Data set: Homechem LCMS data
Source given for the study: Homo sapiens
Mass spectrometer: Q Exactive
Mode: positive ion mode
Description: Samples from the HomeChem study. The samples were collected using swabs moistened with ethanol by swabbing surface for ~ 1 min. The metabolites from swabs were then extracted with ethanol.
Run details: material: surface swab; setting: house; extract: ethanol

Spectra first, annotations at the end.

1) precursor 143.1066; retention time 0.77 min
[107.0854, 100] = C8H11+ (loss of 2 H2O)
[85.0648, 84] = C5H9O+ (loss of C3H6O)
[125.0959, 74] = C8H13O+ (loss of H2O)
[97.1011, 41] = C7H13+ (loss of CH2O2)
[143.1065, 35] = precursor
[83.0492, 26] = C5H7O+ (loss of C3H8O)
[97.0647, 19] = C6H9O+ (loss of C2H6O)
[83.0856, 19] = C6H11+ (loss of C2H4O2)
[79.0543, 12] = C6H7+ (loss of C2H8O2)
[81.0700, 11] = C6H9+ (loss of C2H6O2)
[115.0752, 7] = C6H11O2+ (loss of C2H4)
[102.0218, 6]
[111.0439, 5]
[125.0600, 5]
[119.0191, 5]
[99.0439, 4]
[101.0083, 3]
[105.0700, 3]
2) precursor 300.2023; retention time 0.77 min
[89.0597, 100] = C4H9O2+ (*CCOCCO)
[133.0858, 58] = C6H13O3+ (*CCOCCOCCO)
[283.1754, 37] = C12H27O7+ (loss of NH3)
[254.1140, 33]
[177.1121, 18]
[134.0810, 9]
[87.0439, 9] = C4H7O2+
[282.1339, 7]
[290.0101, 6]
[116.0708, 5]
[282.0907, 4]
[87.8667, 3]
3) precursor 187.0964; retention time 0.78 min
[141.0908, 100] = C8H13O2+ (loss of CH2O2)
[81.0699, 64] = C6H9+ (loss of C3H6O4)
[99.0804, 49] = C6H11O+ (loss of C3H4O3)
[123.0802, 33] = C8H11O+ (loss of CH2O2 + H2O)
[109.0647, 32] = C7H9O+ (loss of C2H6O3)
[127.0751, 31] = C7H11O2+ (loss of C2H4O2)
[169.0856, 28] = C9H13O3+ (loss of H2O)
[95.0854, 25] = C7H11+ (loss of C2H4O4)
[169.0174, 24]
[151.0752, 18] = C9H11O2+ (loss of 2 H2O)
[105.0032, 17]
[161.0665, 17]
[85.0648, 16] = C5H9O+ (loss of C4H6O3)
[187.0961, 14] = precursor
[97.0645, 14] = C6H9O+ (loss of C3H6O3)
[113.0594, 13] = C6H9O2+ (loss of C3H6O2)
[143.0550, 12]
[153.0306, 9]
4) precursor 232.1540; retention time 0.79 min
[85.0284, 100] = C4H5O2+ (loss of C7H17NO2)
[232.1544, 34] = precursor
[173.0803, 14] = C8H13O4+ (loss of C3H9N)
[97.0648, 14] = C6H9O+ (loss of C5H13NO3)
[105.0334, 10] = C7H5O+ (loss of C4H17NO3)
[204.0804, 9]
[214.1067, 9]
[98.0680, 7]
[156.0937, 5]
[155.8655, 5]
[140.0782, 5]
[95.9430, 4]
[86.0595, 4]
5) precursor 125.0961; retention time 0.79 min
[125.0960, 100] = precursor
[107.0854, 59] = C8H11+ (loss of H2O)
[83.0492, 40] = C5H7O+ (loss of C3H6)
[97.0647, 26] = C6H9O+ (loss of C2H4)
[79.0543, 20] = C6H7+ (loss of C2H6O)
[81.0699, 16] = C6H9+ (loss of C2H4O)
[102.0218, 11]
[91.0541, 6] = C7H7+ (loss of CH6O)
[105.0698, 5]
[120.0322, 4]
[83.0855, 4] = C6H11+ (loss of C2H2O)
[109.0647, 4] = C7H9O+ (loss of CH4)
[97.1011, 3] = C7H13+ (loss of CO)
[95.0489, 2]
[84.0111, 2]
[107.0491, 2]
[95.0853, 2]
[111.0442, 1]
6) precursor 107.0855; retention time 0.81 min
[91.0542, 100] = C7H7+ (loss of CH4)
[107.0854, 96] = precursor
[79.0544, 60] = C6H7+ (loss of C2H4)
[105.0698, 44]
[95.0491, 7]
[92.0619, 3]
[88.9524, 1]
7) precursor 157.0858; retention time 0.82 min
[97.0647, 100] = C6H9O+ (loss of C2H4O2)
[139.0752, 53] = C8H11O2+ (loss of H2O)
[111.0804, 39] = C7H11O+ (loss of CH2O2)
[157.0861, 20] = precursor
[111.0440, 12] = C6H7O2+ (loss of C2H6O)
[93.0697, 7] = C7H9+ (loss of CH2O2 + H2O)
[83.0491, 4] = C5H7O+ (loss of C3H6O2)
[133.0495, 4]
[101.0234, 4]
[95.0490, 3]
[87.0440, 3]
[111.0077, 3]
[79.0543, 3]
[97.0282, 3]
[83.0856, 3]
[129.0181, 3]
[121.0646, 2]
[118.0462, 2]
8) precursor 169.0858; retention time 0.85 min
[141.0908, 100] = C8H13O2+ (loss of CO)
[109.0647, 94] = C7H9O+ (loss of C2H4O2)
[123.0803, 70] = C8H11O+ (loss of CH2O2)
[161.0484, 60]
[169.0856, 57] = precursor
[81.0700, 48] = C6H9+ (loss of C3H4O3)
[141.0545, 46] = C7H9O3+ (loss of C2H4)
[111.0440, 45] = C6H7O2+ (loss of C3H6O)
[151.0753, 45] = C9H11O2+ (loss of H2O)
[95.0855, 38] = C7H11+ (loss of C2H2O3)
[99.0804, 36] = C6H11O+ (loss of C3H2O2)
[99.0440, 34] = C5H7O2+ (loss of C4H6O)
[143.0378, 23]
[97.0647, 20] = C6H9O+ (loss of C3H4O2)
[127.0752, 20] = C7H11O2+ (loss of C2H2O)
[95.0490, 15] = C6H7O+ (loss of C3H6O2)
[159.0327, 14]
[111.0803, 14] = C7H11O+ (loss of C2H2O2)
9) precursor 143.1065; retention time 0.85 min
[107.0854, 100] = C8H11+ (loss of 2 H2O)
[85.0648, 84] = C5H9O+ (loss of C3H6O)
[125.0959, 70] = C8H13O+ (loss of H2O)
[97.1011, 42] = C7H13+ (loss of CH2O2)
[143.1065, 36] = precursor
[83.0855, 19] = C6H11+ (loss of C2H4O2)
[83.0492, 17] = C5H7O+ (loss of C3H8O)
[81.0699, 8] = C6H9+ (loss of C2H6O2)
[79.0543, 7] = C6H7+ (loss of C2H8O2)
[91.0542, 3]
[105.0698, 3]
[97.0647, 2]
[109.0645, 2]
10) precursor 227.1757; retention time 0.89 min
[227.1751, 100] = precursor
[96.0806, 25] = C6H10N+ (loss of C6H13NO2)
[209.1646, 19] = C12H21N2O+ (loss of H2O)
[114.0912, 17] = C6H12NO+ (loss of C6H11NO)
[113.1072, 5] = C6H13N2+ (loss of C6H10O2)
[84.9597, 2]
[79.0544, 2] = C6H7+ (loss of C6H16N2O2)
[97.0647, 1] = C6H9O+ (loss of C6H14N2O)
[115.0752, 1] = C6H11O2+ (loss of C6H12N2)
[167.0701, 1]
[199.0641, 1]
[153.0544, 1]
[217.0747, 1]
[210.1489, 1]
[181.1197, 1]
[201.0427, 1]
[125.0960, 1]
11) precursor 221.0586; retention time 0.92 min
[221.0587, 100] = precursor
[186.0897, 53] = C10H10N4+•
[185.0818, 18] = C10H9N4+ (loss of HCl)
[108.0681, 6] = C6H8N2+•
[89.0597, 5]
[169.0637, 2]
[175.0752, 2]
[133.0643, 2]
[105.0699, 2]
[175.1121, 2]
[133.0856, 2]
[161.0588, 2]
[161.0959, 1]
[84.9598, 1]
[179.0696, 1]
[107.0851, 1]
[203.1056, 1]
[107.0602, 1]
12) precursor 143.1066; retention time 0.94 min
[107.0854, 100] = C8H11+ (loss of 2 H2O)
[85.0648, 83] = C5H9O+ (loss of C3H6O)
[125.0960, 72] = C8H13O+ (loss of H2O)
[97.1011, 41] = C7H13+ (loss of CH2O2)
[143.1065, 35] = precursor
[83.0856, 18] = C6H11+ (loss of C2H4O2)
[83.0492, 16] = C5H7O+ (loss of C3H8O)
[81.0699, 8] = C6H9+ (loss of C2H6O2)
[79.0544, 6] = C6H7+ (loss of C2H8O2)
[105.0697, 3]
[91.0541, 2]
[97.0648, 2]
13) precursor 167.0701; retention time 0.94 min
[149.0596, 100] = C9H9O2+ (loss of H2O)
[167.0700, 64] = precursor
[121.0647, 36] = C8H9O+ (loss of CH2O2)
[125.0596, 35] = C7H9O2+ (loss of C2H2O)
[109.0647, 34] = C7H9O+ (loss of C2H2O2)
[107.0854, 28]
[93.0698, 23] = C7H9+ (loss of C2H2O3)
[149.0959, 22]
[125.0960, 17]
[139.0751, 16] = C8H11O2+ (loss of CO)
[123.0803, 15] = C8H11O+ (loss of CO2)
[79.0543, 14] = C6H7+ (loss of C3H4O3)
[91.0541, 14] = C7H7+ (loss of C2H4O3)
[97.0647, 14] = C6H9O+ (loss of C3H2O2)
[97.0284, 11] = C5H5O2+ (loss of C4H6O)
[81.0699, 10] = C6H9+ (loss of C3H2O3)
[121.1009, 10]
[95.0855, 9] = C7H11+ (loss of C2O3)
14) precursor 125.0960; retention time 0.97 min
[125.0960, 100] = precursor
[107.0854, 57] = C8H11+ (loss of H2O)
[83.0492, 43] = C5H7O+ (loss of C3H6)
[97.0647, 20] = C6H9O+ (loss of C2H4)
[79.0543, 19] = C6H7+ (loss of C2H6O)
[81.0700, 17] = C6H9+ (loss of C2H4O)
[91.0541, 6] = C7H7+ (loss of CH6O)
[105.0697, 5]
[102.0218, 4]
[83.0855, 4] = C6H11+ (loss of C2H2O)
[97.1010, 3] = C7H13+ (loss of CO)
[107.0491, 3]
[109.0648, 3] = C7H9O+ (loss of CH4)
[95.0489, 2]
[95.0853, 1]
[120.0321, 1]
[84.0112, 1]
[110.0361, 1]
15) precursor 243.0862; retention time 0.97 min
[140.0466, 100] = C7H8O3+•
[181.0493, 90] = C9H9O4+ (loss of C2H6O2)
[155.0701, 90] = C8H11O3+ (loss of C3H4O3)
[207.0650, 38] = C11H11O4+ (loss of 2 H2O)
[243.0845, 35] = precursor
[193.0495, 28] = C10H9O4+ (loss of CH6O2)
[137.0595, 25] = C8H9O2+ (loss of C3H6O4)
[165.0542, 25] = C9H9O3+ (loss of C2H6O3)
[123.0438, 22] = C7H7O2+ (loss of C4H8O4)
[180.0416, 21] = C9H8O4+•
[195.0649, 19] = C10H11O4+ (loss of CH4O2)
[179.0704, 14] = C10H11O3+ (loss of CH2O2 + H2O)
[225.0768, 13]
[133.0278, 13] = C8H5O2+ (loss of C3H10O4)
[109.0646, 12] = C7H9O+ (loss of C4H6O5)
[95.0491, 9] = C6H7O+ (loss of C5H8O5)
[91.0540, 8] = C7H7+ (loss of C4H8O6)
[197.0806, 8] = C10H13O4+ (loss of CH2O2)
16) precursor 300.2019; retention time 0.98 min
[89.0597, 100] = C4H9O2+ (*CCOCCO)
[133.0857, 46] = C6H13O3+ (*CCOCCOCCO)
[283.1750, 32] = C12H27O7+ (loss of NH3)
[177.1120, 13]
[254.1131, 5]
[87.0440, 5] = C4H7O2+
[107.0700, 3]
[195.1221, 3]
[104.0705, 3]
[239.1482, 2]
[172.0959, 2]
[282.1327, 2]
[219.1241, 2]
17) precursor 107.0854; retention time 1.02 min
[107.0854, 100] = precursor
[91.0542, 99] = C7H7+ (loss of CH4)
[79.0543, 70] = C6H7+ (loss of C2H4)
[105.0698, 40]
[95.0490, 12]
[92.0620, 3]
[77.0387, 2]
[88.9525, 2]
[105.0450, 1]
18) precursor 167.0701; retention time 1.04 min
[149.0595, 100] = C9H9O2+ (loss of H2O)
[167.0699, 61] = precursor
[121.0646, 37] = C8H9O+ (loss of CH2O2)
[109.0646, 34] = C7H9O+ (loss of C2H2O2)
[107.0854, 34]
[125.0596, 33] = C7H9O2+ (loss of C2H2O)
[149.0958, 25]
[93.0698, 22] = C7H9+ (loss of C2H2O3)
[125.0959, 19]
[81.0699, 16] = C6H9+ (loss of C3H2O3)
[97.0283, 15] = C5H5O2+ (loss of C4H6O)
[91.0541, 14] = C7H7+ (loss of C2H4O3)
[121.1010, 14]
[97.0647, 14] = C6H9O+ (loss of C3H2O2)
[79.0543, 13] = C6H7+ (loss of C3H4O3)
[139.0752, 12] = C8H11O2+ (loss of CO)
[123.0803, 11] = C8H11O+ (loss of CO2)
[131.0854, 10]
19) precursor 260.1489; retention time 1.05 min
[260.1490, 100] = precursor
[242.1384, 21] = C12H20NO4+ (loss of H2O)
[156.1018, 21] = C8H14NO2+ (loss of C4H8O3)
[138.0912, 16] = C8H12NO+ (loss of C4H10O4)
[110.0963, 11] = C7H12N+ (loss of C5H10O5)
[86.0601, 3] = C4H8NO+ (loss of C8H14O4)
[95.0855, 3] = C7H11+ (loss of C5H11NO5)
[87.0441, 2] = C4H7O2+ (loss of C8H15NO3)
[93.0697, 2] = C7H9+ (loss of C5H13NO5)
[83.0855, 2] = C6H11+ (loss of C6H11NO5)
[224.1283, 2] = C12H18NO3+ (loss of 2 H2O)
[104.0704, 1] = C4H10NO2+ (loss of C8H12O3)
[157.0856, 1] = C8H13O3+ (loss of C4H9NO2)
[111.0801, 1] = C7H11O+ (loss of C5H11NO4)
[175.0963, 1] = C8H15O4+ (loss of C4H7NO)
[178.1223, 1] = C11H16NO+ (loss of CH6O4)
[105.0543, 1] = C4H9O3+ (loss of C8H13NO2)
[242.1133, 1]
20) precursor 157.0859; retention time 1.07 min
[97.0648, 100] = C6H9O+ (loss of C2H4O2)
[111.0803, 62] = C7H11O+ (loss of CH2O2)
[139.0752, 61] = C8H11O2+ (loss of H2O)
[157.0860, 56] = precursor
[93.0698, 44] = C7H9+ (loss of CH2O2 + H2O)
[111.0440, 10] = C6H7O2+ (loss of C2H6O)
[83.0492, 9]
[99.0440, 7]
[115.0753, 7]
[95.0491, 6] = C6H7O+ (loss of C2H6O2)
[83.0856, 6] = C6H11+ (loss of C2H2O3)
[79.0544, 6] = C6H7+ (loss of C2H6O3)
[129.0696, 5]
[142.0782, 4]
[97.0282, 4]
[121.0649, 4] = C8H9O+ (loss of 2 H2O)
[129.0905, 3] = C7H13O2+ (loss of CO)
[95.0854, 3] = C7H11+ (loss of CH2O3)

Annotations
1 (143.1066): Ion C8H15O2+, likely [M+H]+ of C8H14O2; structure open.
2 (300.2023): Best structure, with high confidence: Hexaethylene glycol, OCCOCCOCCOCCOCCOCCO (C12H26O7, [M+NH4]+). Likely class: Organooxygen compounds.
Ranked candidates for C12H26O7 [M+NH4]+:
Hexaethylene glycol, OCCOCCOCCOCCOCCOCCO 0.92
not listed 0.08
3 (187.0964): Ion C9H15O4+, likely [M+H]+ of C9H14O4; structure open.
4 (232.1540): Ion formula C11H22NO4+; adduct and structure open.
5 (125.0961): Ion formula C8H13O+; adduct and structure open. Likely class: Organooxygen compounds.
6 (107.0855): Ion formula C8H11+; adduct and structure open.
7 (157.0858): Ion C8H13O3+, likely [M+H]+ of C8H12O3; structure open.
Ranked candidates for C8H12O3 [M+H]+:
6-(2-oxopropyl)oxan-2-one, CC(=O)CC1CCCC(=O)O1 0.14
5-butanoyloxolan-2-one, CCCC(=O)C1CCC(=O)O1 0.08
3-(3-oxobutyl)oxolan-2-one, CC(=O)CCC1CCOC1=O 0.04
not listed 0.74
8 (169.0858): Ion formula C9H13O3+; adduct and structure open.
9 (143.1065): Ion C8H15O2+, likely [M+H]+ of C8H14O2; structure open.
10 (227.1757): Ion formula C12H23N2O2+; adduct and structure open.
11 (221.0586): Ion C10H10ClN4+, likely [M+H]+ of C10H9ClN4; structure open.
Ranked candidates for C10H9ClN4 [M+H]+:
4-N-(6-chloropyridazin-3-yl)benzene-1,4-diamine, Nc1ccc(Nc2ccc(Cl)nn2)cc1 0.29
4-N-(5-chloropyrimidin-2-yl)benzene-1,4-diamine, Nc1ccc(Nc2ncc(Cl)cn2)cc1 0.04
Nc1ccc(Nc2nccc(Cl)n2)cc1 (in silico) 0.03
not listed 0.64
12 (143.1066): Ion C8H15O2+, likely [M+H]+ of C8H14O2; structure open.
13 (167.0701): Ion C9H11O3+, likely [M+H]+ of C9H10O3; structure open.
14 (125.0960): Ion formula C8H13O+; adduct and structure open. Likely class: Organooxygen compounds.
15 (243.0862): Ion C11H15O6+, likely [M+H]+ of C11H14O6; structure open. Likely class: Organooxygen compounds.
Ranked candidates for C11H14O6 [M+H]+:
2,3-dihydroxy-1-(4-hydroxy-3,5-dimethoxyphenyl)propan-1-one, COc1cc(C(=O)C(O)CO)cc(OC)c1O 0.48
methyl 2-hydroxy-2-(4-hydroxy-3,5-dimethoxyphenyl)acetate, COC(=O)C(O)c1cc(OC)c(O)c(OC)c1 0.04
not listed 0.48
16 (300.2019): Best structure, with high confidence: Hexaethylene glycol, OCCOCCOCCOCCOCCOCCO (C12H26O7, [M+NH4]+). Likely class: Organooxygen compounds.
Ranked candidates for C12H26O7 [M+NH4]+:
Hexaethylene glycol, OCCOCCOCCOCCOCCOCCO 0.94
not listed 0.06
17 (107.0854): Ion formula C8H11+; adduct and structure open.
18 (167.0701): Ion formula C9H11O3+; adduct and structure open.
19 (260.1489): Ion C12H22NO5+, likely [M+H]+ of C12H21NO5; structure open.
20 (157.0859): Level 3: related to the [M+H]+ ion of Terrein, CC=CC1=CC(=O)C(O)C1O, with +H2 (+2.0157 Da). Ion C8H13O3+, neutral C8H12O3. The link is tentative.
